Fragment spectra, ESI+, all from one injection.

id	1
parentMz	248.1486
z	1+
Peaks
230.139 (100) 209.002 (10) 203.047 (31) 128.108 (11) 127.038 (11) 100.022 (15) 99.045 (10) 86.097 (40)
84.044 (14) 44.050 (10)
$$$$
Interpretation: Ion formula C11H22NO5+; adduct and structure open.
Possible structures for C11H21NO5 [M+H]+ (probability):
OCC1OC(O)(CN2CCCCC2)C(O)C1O, p=0.07
2-(hydroxymethyl)-6-piperidin-1-yloxane-3,4,5-triol, OCC1OC(N2CCCCC2)C(O)C(O)C1O, p=0.05
none of these, p=0.88
Peaks:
230.139 C11H20NO4+ (H2O lost)
127.038 C6H7O3+ (C5H15NO2 lost)
86.097 C5H12N+ (C6H10O5 lost)
84.044 C4H6NO+ (C7H16O4 lost)
44.050 C2H6N+

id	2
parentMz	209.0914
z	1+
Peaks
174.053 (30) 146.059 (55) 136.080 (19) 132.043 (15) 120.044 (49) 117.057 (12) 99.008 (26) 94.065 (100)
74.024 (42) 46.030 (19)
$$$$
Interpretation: Tentative composition C10H13N2O3+. This ion alone may not settle the call.
Peaks:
120.044 C7H6NO+ (C3H7NO2 lost)
117.057 C8H7N+•
99.008 C4H3O3+ (C6H10N2 lost)
94.065 C6H8N+ (C4H5NO3 lost)
74.024 C2H4NO2+ (C8H9NO lost)

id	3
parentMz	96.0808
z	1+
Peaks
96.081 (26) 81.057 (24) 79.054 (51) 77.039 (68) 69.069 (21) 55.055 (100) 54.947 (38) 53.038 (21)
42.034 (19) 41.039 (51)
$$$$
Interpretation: Ion formula C6H10N+; adduct and structure open.
Peaks:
96.081 C6H10N+ (precursor)
79.054 C6H7+ (NH3 lost)
69.069 C5H9+ (HCN lost)
55.055 C4H7+ (C2H3N lost)
53.038 C4H5+ (C2H5N lost)
42.034 C2H4N+ (C4H6 lost)
41.039 C3H5+ (C3H5N lost)

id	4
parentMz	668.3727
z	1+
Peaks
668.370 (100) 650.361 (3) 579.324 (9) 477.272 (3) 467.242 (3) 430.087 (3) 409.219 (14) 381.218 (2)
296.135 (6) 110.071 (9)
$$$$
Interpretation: Level 4: C35H47F2N7O4 | [M+H]+.
Peaks:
668.370 C35H48F2N7O4+ (precursor)
650.361 C35H46F2N7O3+ (H2O lost)
296.135 C12H18N5O4+
110.071 C5H8N3+

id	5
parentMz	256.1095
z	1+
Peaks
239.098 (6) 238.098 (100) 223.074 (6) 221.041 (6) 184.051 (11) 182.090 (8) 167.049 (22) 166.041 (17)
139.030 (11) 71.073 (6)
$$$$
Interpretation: Ion formula C13H19ClNO2+; adduct and structure open. This ion alone may not settle the call.
Peaks:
238.098 C13H17ClNO+ (H2O lost)
167.049 C9H10ClN+•
166.041 C9H9ClN+ (C4H10O2 lost)
139.030 C8H8Cl+ (C5H11NO2 lost)

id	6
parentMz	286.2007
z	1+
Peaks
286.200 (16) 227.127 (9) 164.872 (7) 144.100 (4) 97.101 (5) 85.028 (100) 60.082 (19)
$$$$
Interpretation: CAR 8:1, C15H27NO4, [M+H]+ (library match). Compound class: acylcarnitine.
Peaks:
286.200 C15H28NO4+ (precursor)
227.127 C12H19O4+ (C3H9N lost)
97.101 C7H13+ (C8H15NO4 lost)
85.028 C4H5O2+
60.082 C3H10N+

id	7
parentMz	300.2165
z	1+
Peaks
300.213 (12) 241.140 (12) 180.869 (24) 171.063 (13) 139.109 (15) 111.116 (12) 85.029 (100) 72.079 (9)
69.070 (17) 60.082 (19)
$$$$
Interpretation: Ion formula C16H30NO4+; adduct and structure open. Likely class: Fatty Acyls.
Peaks:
300.213 C16H30NO4+ (precursor)
111.116 C8H15+ (C8H15NO4 lost)
85.029 C4H5O2+
69.070 C5H9+

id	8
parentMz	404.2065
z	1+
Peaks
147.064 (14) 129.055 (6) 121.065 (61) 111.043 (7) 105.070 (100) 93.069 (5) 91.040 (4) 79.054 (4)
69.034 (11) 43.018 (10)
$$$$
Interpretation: Ion formula C22H30NO6+; adduct and structure open.
Peaks:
147.064 C6H11O4+
129.055 C6H9O3+
121.065 C8H9O+
111.043 C6H7O2+
105.070 C8H9+
93.069 C7H9+
69.034 C4H5O+
43.018 C2H3O+

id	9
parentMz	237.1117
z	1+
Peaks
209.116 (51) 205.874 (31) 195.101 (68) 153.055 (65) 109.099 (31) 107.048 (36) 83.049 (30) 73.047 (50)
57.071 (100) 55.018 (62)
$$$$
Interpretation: Ion formula C13H17O4+; adduct and structure open.
Peaks:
209.116 C12H17O3+ (CO lost)
195.101 C11H15O3+ (C2H2O lost)
153.055 C8H9O3+ (C5H8O lost)
83.049 C5H7O+ (C8H10O3 lost)
57.071 C4H9+ (C9H8O4 lost)
55.018 C3H3O+ (C10H14O3 lost)

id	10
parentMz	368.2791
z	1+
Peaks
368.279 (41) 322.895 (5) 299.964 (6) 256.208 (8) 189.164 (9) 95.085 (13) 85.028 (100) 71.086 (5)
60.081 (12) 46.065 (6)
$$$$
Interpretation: Ion formula C21H38NO4+; adduct and structure open. Likely class: Fatty Acyls.
Peaks:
368.279 C21H38NO4+ (precursor)
189.164 C14H21+ (C7H17NO4 lost)
95.085 C7H11+
85.028 C4H5O2+
71.086 C5H11+
60.081 C3H10N+
46.065 C2H8N+

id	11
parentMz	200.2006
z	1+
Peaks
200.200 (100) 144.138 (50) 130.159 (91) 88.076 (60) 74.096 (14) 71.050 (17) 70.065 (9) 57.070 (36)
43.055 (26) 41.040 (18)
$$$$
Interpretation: Likely formula C12H25NO ([M+H]+, ion C12H26NO+).
Possible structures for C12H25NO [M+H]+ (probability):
N,N-dibutylbutanamide, CCCCN(CCCC)C(=O)CCC, p=0.47
none of these, p=0.53
Peaks:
200.200 C12H26NO+ (precursor)
144.138 C8H18NO+ (C4H8 lost)
130.159 C8H20N+ (C4H6O lost)
88.076 C4H10NO+ (C8H16 lost)
74.096 C4H12N+ (C8H14O lost)
71.050 C4H7O+ (C8H19N lost)
70.065 C4H8N+ (C8H18O lost)
57.070 C4H9+ (C8H17NO lost)
43.055 C3H7+ (C9H19NO lost)

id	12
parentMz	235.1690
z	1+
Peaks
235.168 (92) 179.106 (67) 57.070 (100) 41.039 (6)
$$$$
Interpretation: Likely formula C15H22O2 ([M+H]+, ion C15H23O2+).
Possible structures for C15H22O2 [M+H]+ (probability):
3,5-Ditert-butyl-4-hydroxybenzaldehyde, CC(C)(C)c1cc(C=O)cc(C(C)(C)C)c1O, p=0.15
3,5-Di-tert-butylsalicylaldehyde, CC(C)(C)c1cc(C=O)c(O)c(C(C)(C)C)c1, p=0.13
3,5-Di-tert-butylbenzoic acid, CC(C)(C)c1cc(C(=O)O)cc(C(C)(C)C)c1, p=0.06
none of these, p=0.66
Peaks:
235.168 C15H23O2+ (precursor)
179.106 C11H15O2+ (C4H8 lost)
57.070 C4H9+ (C11H14O2 lost)
41.039 C3H5+ (C12H18O2 lost)

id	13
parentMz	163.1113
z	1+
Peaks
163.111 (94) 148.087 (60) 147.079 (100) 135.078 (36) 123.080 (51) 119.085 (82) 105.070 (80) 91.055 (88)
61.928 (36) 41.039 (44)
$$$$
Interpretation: Ion formula C11H15O+; adduct and structure open.
Possible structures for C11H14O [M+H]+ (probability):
4'-Isopropylacetophenone, CC(=O)c1ccc(C(C)C)cc1, p=0.12
none of these, p=0.88
Peaks:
163.111 C11H15O+ (precursor)
148.087 C10H12O+•
147.079 C10H11O+ (CH4 lost)
123.080 C8H11O+ (C3H4 lost)
119.085 C9H11+ (C2H4O lost)
105.070 C8H9+ (C3H6O lost)
91.055 C7H7+ (C4H8O lost)
41.039 C3H5+ (C8H10O lost)

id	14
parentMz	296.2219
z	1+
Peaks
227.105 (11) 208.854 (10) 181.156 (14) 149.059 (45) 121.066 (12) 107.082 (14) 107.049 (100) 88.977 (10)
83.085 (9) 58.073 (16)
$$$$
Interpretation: Ion formula C17H30NO3+; adduct and structure open.
Peaks:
149.059 C9H9O2+ (C8H21NO lost)
107.049 C7H7O+ (C10H23NO2 lost)
83.085 C6H11+

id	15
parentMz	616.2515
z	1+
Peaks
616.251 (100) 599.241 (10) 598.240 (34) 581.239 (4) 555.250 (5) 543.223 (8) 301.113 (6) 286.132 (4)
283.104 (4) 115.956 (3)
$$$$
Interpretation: Formula C29H35F2N7O4S ([M+H]+), rings plus double bonds: 15. No structure assigned.
Peaks:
616.251 C29H36F2N7O4S+ (precursor)
598.240 C29H34F2N7O3S+ (H2O lost)
581.239 C29H33F2N7O2S+•
555.250 C28H33F2N6O4+ (CH3NS lost)
543.223 C28H33F2N4O3S+ (CH3N3O lost)
115.956 C3O3S+•

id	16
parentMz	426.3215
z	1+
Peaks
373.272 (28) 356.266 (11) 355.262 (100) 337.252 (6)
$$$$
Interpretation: cholic acid, C24H40O5, [M+NH4]+, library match (level 2). SMILES CC(CCC(=O)O)C1CCC2C3C(O)CC4CC(O)CCC4(C)C3CC(O)C12C. Compound class: Lipids and lipid-like molecules / Steroids and steroid derivatives.
Peaks:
373.272 C24H37O3+ (2 H2O + NH3 lost)
355.262 C24H35O2+ (H9NO3 lost)
337.252 C24H33O+ (H11NO4 lost)

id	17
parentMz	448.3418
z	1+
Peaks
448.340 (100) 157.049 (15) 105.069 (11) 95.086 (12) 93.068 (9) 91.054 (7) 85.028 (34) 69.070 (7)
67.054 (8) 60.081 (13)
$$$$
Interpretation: Ion formula C27H46NO4+; adduct and structure open. Likely class: Fatty Acyls.
Peaks:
448.340 C27H46NO4+ (precursor)
157.049 C7H9O4+
105.069 C8H9+
95.086 C7H11+
91.054 C7H7+
85.028 C4H5O2+
69.070 C5H9+
67.054 C5H7+
60.081 C3H10N+

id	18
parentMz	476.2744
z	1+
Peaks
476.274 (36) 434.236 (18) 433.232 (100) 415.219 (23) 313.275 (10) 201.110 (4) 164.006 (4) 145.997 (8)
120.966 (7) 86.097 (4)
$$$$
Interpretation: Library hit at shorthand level: LPE 16:0 | C21H44NO7P | [M+Na]+. Belongs to lysophosphatidylethanolamine.
Peaks:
476.274 C21H44NNaO7P+ (precursor)
433.232 C19H39NaO7P+ (C2H5N lost)
415.219 C19H37NaO6P+ (C2H7NO lost)
145.997 C2H6NNaO3P+

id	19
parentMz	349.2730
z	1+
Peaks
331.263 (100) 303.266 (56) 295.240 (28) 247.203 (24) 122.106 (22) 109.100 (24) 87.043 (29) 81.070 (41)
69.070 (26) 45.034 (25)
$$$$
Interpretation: Ion formula C22H37O3+; adduct and structure open.
Peaks:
331.263 C22H35O2+ (H2O lost)
303.266 C21H35O+ (CH2O2 lost)
109.100 C8H13+
87.043 C4H7O2+
81.070 C6H9+
69.070 C5H9+
45.034 C2H5O+

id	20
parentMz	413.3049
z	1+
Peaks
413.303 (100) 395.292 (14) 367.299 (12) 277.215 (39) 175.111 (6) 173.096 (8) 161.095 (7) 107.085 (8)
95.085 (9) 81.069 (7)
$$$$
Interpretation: Ion formula C27H41O3+; adduct and structure open. Likely class: Steroids and steroid derivatives.
Peaks:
413.303 C27H41O3+ (precursor)
395.292 C27H39O2+ (H2O lost)
367.299 C26H39O+ (CH2O2 lost)
277.215 C18H29O2+ (C9H12O lost)
175.111 C12H15O+
173.096 C12H13O+
161.095 C11H13O+
107.085 C8H11+
95.085 C7H11+
81.069 C6H9+

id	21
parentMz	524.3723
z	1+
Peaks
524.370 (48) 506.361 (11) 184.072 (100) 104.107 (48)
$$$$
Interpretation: Ion formula C26H55NO7P+; adduct and structure open. Likely class: Glycerophospholipids.
Peaks:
524.370 C26H55NO7P+ (precursor)
506.361 C26H53NO6P+ (H2O lost)
184.072 C5H15NO4P+
104.107 C5H14NO+

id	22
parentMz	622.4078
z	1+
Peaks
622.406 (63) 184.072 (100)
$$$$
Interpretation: Ion formula C31H61NO9P+; adduct and structure open. Likely class: Glycerophospholipids.
Peaks:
622.406 C31H61NO9P+ (precursor)
184.072 C5H15NO4P+

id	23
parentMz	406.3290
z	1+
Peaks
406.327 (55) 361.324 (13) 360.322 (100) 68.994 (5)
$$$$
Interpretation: Ion formula C23H45NNaO3+; adduct and structure open. This ion alone may not settle the call.
Peaks:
406.327 C23H45NNaO3+ (precursor)
360.322 C22H43NNaO+ (CH2O2 lost)
68.994 CH2NaO2+

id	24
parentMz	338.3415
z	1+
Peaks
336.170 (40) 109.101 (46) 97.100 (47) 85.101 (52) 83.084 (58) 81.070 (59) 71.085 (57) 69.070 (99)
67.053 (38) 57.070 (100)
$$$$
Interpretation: [M+H]+ of FA 22:1 amide, C22H43NO.
Peaks:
109.101 C8H13+
85.101 C6H13+
83.084 C6H11+
81.070 C6H9+
71.085 C5H11+
69.070 C5H9+
57.070 C4H9+

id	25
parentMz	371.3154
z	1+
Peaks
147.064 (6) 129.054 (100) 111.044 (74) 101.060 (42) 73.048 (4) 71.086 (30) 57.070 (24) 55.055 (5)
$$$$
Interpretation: Di(2-ethylhexyl) adipate, C22H42O4, [M+H]+, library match (level 2). SMILES CCCCC(CC)COC(=O)CCCCC(=O)OCC(CC)CCCC. (Fatty Acyls).
Peaks:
147.064 C6H11O4+
129.054 C6H9O3+
111.044 C6H7O2+
101.060 C5H9O2+
71.086 C5H11+
57.070 C4H9+ (*CCCC)
55.055 C4H7+

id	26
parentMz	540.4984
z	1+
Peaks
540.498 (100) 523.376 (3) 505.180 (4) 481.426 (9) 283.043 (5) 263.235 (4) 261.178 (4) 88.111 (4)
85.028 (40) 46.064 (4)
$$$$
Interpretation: Ion formula C33H66NO4+; adduct and structure open. Likely class: Fatty Acyls.
Peaks:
540.498 C33H66NO4+ (precursor)
481.426 C30H57O4+ (C3H9N lost)
85.028 C4H5O2+
46.064 C2H8N+

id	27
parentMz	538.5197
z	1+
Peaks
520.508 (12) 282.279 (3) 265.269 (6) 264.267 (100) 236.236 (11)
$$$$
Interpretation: Head-group and chain ions give ceramide: Cer 18:1;O2/16:0, C34H67NO3, [M+H]+.
Peaks:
520.508 C34H66NO2+ (H2O lost)
264.267 C18H34N+
236.236 C16H30N+

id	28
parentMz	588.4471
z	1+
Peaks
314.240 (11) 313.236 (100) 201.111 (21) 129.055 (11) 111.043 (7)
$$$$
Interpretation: Likely formula C32H58O8 ([M+NH4]+, ion C32H62NO8+).
Peaks:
313.236 C18H33O4+
201.111 C10H17O4+
129.055 C6H9O3+
111.043 C6H7O2+

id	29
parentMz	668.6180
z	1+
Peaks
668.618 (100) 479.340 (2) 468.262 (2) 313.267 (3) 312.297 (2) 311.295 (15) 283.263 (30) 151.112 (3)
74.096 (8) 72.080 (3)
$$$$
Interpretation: Ion formula C41H82NO5+; adduct and structure open.
Peaks:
668.618 C41H82NO5+ (precursor)
311.295 C20H39O2+
283.263 C18H35O2+
151.112 C10H15O+

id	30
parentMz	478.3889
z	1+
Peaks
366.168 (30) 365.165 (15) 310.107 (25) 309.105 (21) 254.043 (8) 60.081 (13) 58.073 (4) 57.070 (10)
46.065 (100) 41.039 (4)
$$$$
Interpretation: Ion formula C29H52NO4+; adduct and structure open.
Possible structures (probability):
Orlistat, CCCCCCCCCCCC(CC1OC(=O)C1CCCCCC)OC(=O)C(CC(C)C)NC=O as [M+H-H2O]+, p=0.07
1-O-decyl 2-O-undecyl benzene-1,2-dicarboxylate, CCCCCCCCCCCOC(=O)c1ccccc1C(=O)OCCCCCCCCCC as [M+NH4]+, p=0.04
none of these, p=0.89
Peaks:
60.081 C3H10N+
57.070 C4H9+
46.065 C2H8N+
41.039 C3H5+

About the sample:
Organism: Homo sapiens
Mass spectrometer: 6545 Q-TOF LC/MS
Dataset: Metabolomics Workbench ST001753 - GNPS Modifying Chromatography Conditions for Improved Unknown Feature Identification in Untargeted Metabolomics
